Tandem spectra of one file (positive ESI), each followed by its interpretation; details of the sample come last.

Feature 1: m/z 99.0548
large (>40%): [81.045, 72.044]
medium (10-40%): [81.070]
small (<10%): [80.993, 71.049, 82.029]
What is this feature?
Ion C4H7N2O+, likely [M+H]+ of C4H6N2O; structure open. Estimated probability 0.99. Elutes at 2.9 min.
Candidates for C4H6N2O [M+H]+, with the chance of each: 1H-imidazol-5-ylmethanol, OCc1cnc[nH]1: 20%; 4,5-dihydropyrimidin-5-ol, OC1C=NC=NC1: 9%; N-(cyanomethyl)acetamide, CC(=O)NCC#N: 3%; other: 68%
Peak assignments: 72.044: C3H6NO+ loss of HCN; 81.045: C4H5N2+ loss of H2O; 82.029: C4H4NO+ loss of NH3

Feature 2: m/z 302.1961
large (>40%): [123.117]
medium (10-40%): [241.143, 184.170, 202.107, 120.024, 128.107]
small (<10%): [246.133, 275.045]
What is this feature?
Ion C15H28NO5+, likely [M+H]+ of C15H27NO5; structure open. Estimated probability 0.92. Elutes at 11.7 min.
Candidates for C15H27NO5 [M+H]+, with the chance of each: CC1(C)CC(OC(=O)CCC(=O)O)CC(C)(C)N1CCO: 15%; CC1(C)CC(O)CC(C)(C)N1CCOC(=O)CCC(=O)O: 8%; CCON1C(C)(C)CC(OC(=O)CCC(=O)O)CC1(C)C: 4%; CC(O)N1C(C)(C)CC(OC(=O)CCC(=O)O)CC1(C)C: 4%; other: 69%
Peak assignments: 123.117: C9H15+; 128.107: C7H14NO+; 184.170: C11H22NO+; 202.107: C9H16NO4+; 241.143: C13H21O4+ loss of C2H7NO; 246.133: C11H20NO5+ loss of C4H8

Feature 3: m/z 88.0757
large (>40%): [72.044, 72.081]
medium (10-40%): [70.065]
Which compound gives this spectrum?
Ion C4H10NO+, likely [M+H]+ of C4H9NO; structure open. Estimated probability 1.00. Elutes at 13.9 min.
Candidates for C4H9NO [M+H]+, with the chance of each: Isobutyramide, CC(C)C(N)=O: 17%; Dimethylacetamide, CC(=O)N(C)C: 9%; 2-Methyl-2-nitrosopropane, CC(C)(C)N=O: 3%; other: 71%
Peak assignments: 70.065: C4H8N+ loss of H2O; 72.044: C3H6NO+ loss of CH4

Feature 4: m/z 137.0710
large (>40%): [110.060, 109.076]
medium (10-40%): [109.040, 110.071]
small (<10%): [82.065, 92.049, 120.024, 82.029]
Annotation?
Composition C7H9N2O+; not identified further. Estimated probability 1.00. Elutes at 17.0 min.
Peak assignments: 82.029: C4H4NO+ loss of C3H5N; 82.065: C5H8N+ loss of C2HNO; 92.049: C6H6N+ loss of CH3NO; 109.040: C5H5N2O+ loss of C2H4; 109.076: C6H9N2+ loss of CO; 110.060: C6H8NO+ loss of HCN

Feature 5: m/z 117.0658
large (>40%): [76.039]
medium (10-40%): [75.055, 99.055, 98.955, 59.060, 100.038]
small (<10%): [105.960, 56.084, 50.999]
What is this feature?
Ion formula probably C4H9N2O2+. Class: Carboxylic acids and derivatives. Estimated probability 0.87. Elutes at 2.6 min.
Peak assignments: 59.060: C2H7N2+ loss of C2H2O2; 75.055: C2H7N2O+ loss of C2H2O; 76.039: C2H6NO2+ loss of C2H3N; 99.055: C4H7N2O+ loss of H2O

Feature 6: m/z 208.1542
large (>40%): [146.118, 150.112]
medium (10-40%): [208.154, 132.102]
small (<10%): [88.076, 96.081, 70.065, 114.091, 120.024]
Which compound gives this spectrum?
Ion C9H22NO4+, likely [M+H]+ of C9H21NO4; structure open. Estimated probability 0.92. Elutes at 9.8 min.
Peak assignments: 70.065: C4H8N+; 88.076: C4H10NO+; 96.081: C6H10N+; 114.091: C6H12NO+ loss of C3H10O3; 132.102: C6H14NO2+ loss of C3H8O2; 146.118: C7H16NO2+ loss of C2H6O2; 150.112: C6H16NO3+ loss of C3H6O; 208.154: C9H22NO4+ precursor

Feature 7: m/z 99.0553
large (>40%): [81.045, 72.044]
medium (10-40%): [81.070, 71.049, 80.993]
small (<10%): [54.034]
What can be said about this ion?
Ion C4H7N2O+, likely [M+H]+ of C4H6N2O; structure open. Estimated probability 1.00. Elutes at 2.6 min.
Candidates for C4H6N2O [M+H]+, with the chance of each: 1H-imidazol-5-ylmethanol, OCc1cnc[nH]1: 20%; 4,5-dihydropyrimidin-5-ol, OC1C=NC=NC1: 9%; N-(cyanomethyl)acetamide, CC(=O)NCC#N: 3%; other: 68%
Peak assignments: 54.034: C3H4N+ loss of CH3NO; 72.044: C3H6NO+ loss of HCN; 81.045: C4H5N2+ loss of H2O

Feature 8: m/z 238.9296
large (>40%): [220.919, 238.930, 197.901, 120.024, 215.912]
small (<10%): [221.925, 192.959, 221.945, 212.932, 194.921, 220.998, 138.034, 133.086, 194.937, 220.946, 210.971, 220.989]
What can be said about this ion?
No confident match or formula. Elutes at 9.8 min.

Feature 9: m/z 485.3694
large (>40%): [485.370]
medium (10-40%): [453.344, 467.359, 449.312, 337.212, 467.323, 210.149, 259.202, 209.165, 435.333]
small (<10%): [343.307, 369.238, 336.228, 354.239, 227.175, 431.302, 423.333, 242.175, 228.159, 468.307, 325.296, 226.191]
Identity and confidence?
Ion C25H49N4O5+, likely [M+H]+ of C25H48N4O5; structure open. Estimated probability 0.97. Elutes at 38.6 min.
Peak assignments: 209.165: C12H21N2O+; 210.149: C12H20NO2+; 226.191: C12H24N3O+; 227.175: C12H23N2O2+; 228.159: C12H22NO3+; 242.175: C13H24NO3+; 259.202: C13H27N2O3+; 325.296: C18H37N4O+; 336.228: C20H32O4+•; 343.307: C18H39N4O2+; 354.239: C18H32N3O4+; 369.238: C19H33N2O5+; 423.333: C23H43N4O3+ loss of C2H6O2; 435.333: C24H43N4O3+ loss of CH6O2; 453.344: C24H45N4O4+ loss of CH4O; 467.359: C25H47N4O4+ loss of H2O; 485.370: C25H49N4O5+ precursor

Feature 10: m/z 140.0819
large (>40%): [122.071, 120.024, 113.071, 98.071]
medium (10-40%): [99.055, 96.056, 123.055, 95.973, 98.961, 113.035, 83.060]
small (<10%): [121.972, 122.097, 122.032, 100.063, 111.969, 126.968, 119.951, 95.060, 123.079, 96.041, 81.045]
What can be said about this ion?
Composition C6H10N3O+; not identified further. Estimated probability 0.94. Elutes at 2.7 min.
Peak assignments: 81.045: C4H5N2+ loss of C2H5NO; 83.060: C4H7N2+ loss of C2H3NO; 95.060: C5H7N2+ loss of CH3NO; 96.056: C4H6N3+ loss of C2H4O; 98.071: C4H8N3+ loss of C2H2O; 99.055: C4H7N2O+ loss of C2H3N; 113.071: C5H9N2O+ loss of HCN; 122.071: C6H8N3+ loss of H2O; 123.055: C6H7N2O+ loss of NH3

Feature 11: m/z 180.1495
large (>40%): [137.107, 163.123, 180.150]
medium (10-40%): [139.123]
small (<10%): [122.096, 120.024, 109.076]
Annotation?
Composition C10H18N3+; not identified further. Estimated probability 1.00. Elutes at 40.4 min.
Peak assignments: 109.076: C6H9N2+ loss of C4H9N; 122.096: C8H12N+ loss of C2H6N2; 137.107: C8H13N2+ loss of C2H5N; 139.123: C8H15N2+ loss of C2H3N; 163.123: C10H15N2+ loss of NH3; 180.150: C10H18N3+ precursor

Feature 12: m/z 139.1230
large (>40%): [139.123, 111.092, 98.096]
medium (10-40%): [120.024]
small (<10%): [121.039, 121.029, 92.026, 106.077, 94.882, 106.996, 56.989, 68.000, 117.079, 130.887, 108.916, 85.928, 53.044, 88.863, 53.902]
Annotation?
Composition C8H15N2+; not identified further. Estimated probability 0.99. Elutes at 11.5 min.
Peak assignments: 98.096: C6H12N+ loss of C2H3N; 106.077: C8H10+•; 111.092: C6H11N2+ loss of C2H4; 139.123: C8H15N2+ precursor

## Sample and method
Source given for the study: environmental samples
Instrument: LTQ Orbitrap Velos Pro
Study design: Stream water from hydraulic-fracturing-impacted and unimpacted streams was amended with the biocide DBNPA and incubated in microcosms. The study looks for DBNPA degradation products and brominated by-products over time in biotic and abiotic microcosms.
Sample: time: day 21; microcosm type: biotic; treatment: DBNPA biocide; material: stream water; health: hydraulic fracturing impacted; setting: Alex Branch stream
Title: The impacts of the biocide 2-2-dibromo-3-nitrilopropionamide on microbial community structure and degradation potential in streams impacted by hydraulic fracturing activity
